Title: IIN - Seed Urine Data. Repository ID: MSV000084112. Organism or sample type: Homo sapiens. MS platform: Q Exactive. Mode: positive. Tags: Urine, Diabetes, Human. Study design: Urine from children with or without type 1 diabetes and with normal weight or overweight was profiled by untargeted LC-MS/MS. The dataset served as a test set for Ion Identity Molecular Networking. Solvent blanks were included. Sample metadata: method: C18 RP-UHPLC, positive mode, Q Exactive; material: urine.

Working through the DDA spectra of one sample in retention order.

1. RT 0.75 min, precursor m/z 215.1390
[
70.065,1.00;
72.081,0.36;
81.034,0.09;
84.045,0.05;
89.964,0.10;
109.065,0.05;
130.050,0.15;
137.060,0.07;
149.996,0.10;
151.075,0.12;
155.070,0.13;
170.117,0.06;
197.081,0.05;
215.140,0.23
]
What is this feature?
Composition C10H19N2O3+; not identified further. Class: Carboxylic acids and derivatives. (p = 1.00).
Annotated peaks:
m/z 215.140 C10H19N2O3+ (precursor)
m/z 170.117 C9H16NO2+ (loss of CH3NO)
m/z 155.070 C8H11O3+ (loss of C2H8N2)
m/z 151.075 C9H11O2+ (loss of CH8N2O)
m/z 137.060 C8H9O2+ (loss of C2H10N2O)
m/z 130.050 C5H8NO3+ (loss of C5H11N)
m/z 109.065 C7H9O+ (loss of C3H10N2O2)
m/z 84.045 C4H6NO+ (loss of C6H13NO2)
m/z 81.034 C5H5O+ (loss of C5H14N2O2)
m/z 72.081 C4H10N+ (loss of C6H9NO3)
m/z 70.065 C4H8N+ (loss of C6H11NO3)

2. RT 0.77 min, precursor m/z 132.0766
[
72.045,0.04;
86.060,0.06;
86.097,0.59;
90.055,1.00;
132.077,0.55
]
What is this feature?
Creatine, CN(CC(=O)O)C(=N)N or a close isomer (C4H9N3O2, [M+H]+). Class: Carboxylic acids and derivatives. (p = 0.91).
Annotated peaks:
m/z 132.077 C4H10N3O2+ (precursor)
m/z 90.055 C3H8NO2+ (loss of CH2N2)
m/z 72.045 C3H6NO+ (loss of CH4N2O)
Chance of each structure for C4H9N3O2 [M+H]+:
0.47 Creatine, CN(CC(=O)O)C(=N)N
0.53 other

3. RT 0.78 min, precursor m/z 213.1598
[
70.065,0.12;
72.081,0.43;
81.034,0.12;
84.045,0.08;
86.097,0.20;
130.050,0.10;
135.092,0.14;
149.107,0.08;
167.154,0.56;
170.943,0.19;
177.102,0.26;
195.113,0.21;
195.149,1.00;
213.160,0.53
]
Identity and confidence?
Composition C11H21N2O2+; not identified further. (p = 1.00).
Annotated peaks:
m/z 213.160 C11H21N2O2+ (precursor)
m/z 195.149 C11H19N2O+ (loss of H2O)
m/z 167.154 C10H19N2+ (loss of CH2O2)
m/z 149.107 C9H13N2+ (loss of C2H8O2)
m/z 135.092 C8H11N2+ (loss of C3H10O2)
m/z 86.097 C5H12N+ (loss of C6H9NO2)
m/z 84.045 C4H6NO+ (loss of C7H15NO)
m/z 81.034 C5H5O+ (loss of C6H16N2O)
m/z 72.081 C4H10N+ (loss of C7H11NO2)
m/z 70.065 C4H8N+ (loss of C7H13NO2)

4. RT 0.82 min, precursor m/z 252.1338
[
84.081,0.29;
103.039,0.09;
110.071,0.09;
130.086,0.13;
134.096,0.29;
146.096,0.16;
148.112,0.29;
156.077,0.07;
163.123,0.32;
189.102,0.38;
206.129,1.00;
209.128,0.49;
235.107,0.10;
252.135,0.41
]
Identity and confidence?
Likely formula C12H17N3O3 ([M+H]+, ion C12H18N3O3+). Class: Carboxylic acids and derivatives. (p = 0.95).
Annotated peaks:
m/z 252.135 C12H18N3O3+ (precursor)
m/z 235.107 C12H15N2O3+ (loss of NH3)
m/z 209.128 C11H17N2O2+ (loss of HNCO)
m/z 206.129 C11H16N3O+ (loss of CH2O2)
m/z 189.102 C11H13N2O+ (loss of CH5NO2)
m/z 163.123 C10H15N2+ (loss of C2H3NO3)
m/z 156.077 C6H10N3O2+ (loss of C6H8O)
m/z 148.112 C10H14N+ (loss of C2H4N2O3)
m/z 146.096 C10H12N+ (loss of C2H6N2O3)
m/z 134.096 C9H12N+ (loss of C3H6N2O3)
m/z 130.086 C6H12NO2+ (loss of C6H6N2O)
m/z 110.071 C5H8N3+ (loss of C7H10O3)
m/z 103.039 C4H7O3+ (loss of C8H11N3)
m/z 84.081 C5H10N+ (loss of C7H8N2O3)

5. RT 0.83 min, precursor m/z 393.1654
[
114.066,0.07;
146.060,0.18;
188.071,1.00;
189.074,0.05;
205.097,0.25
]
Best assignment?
No annotation.
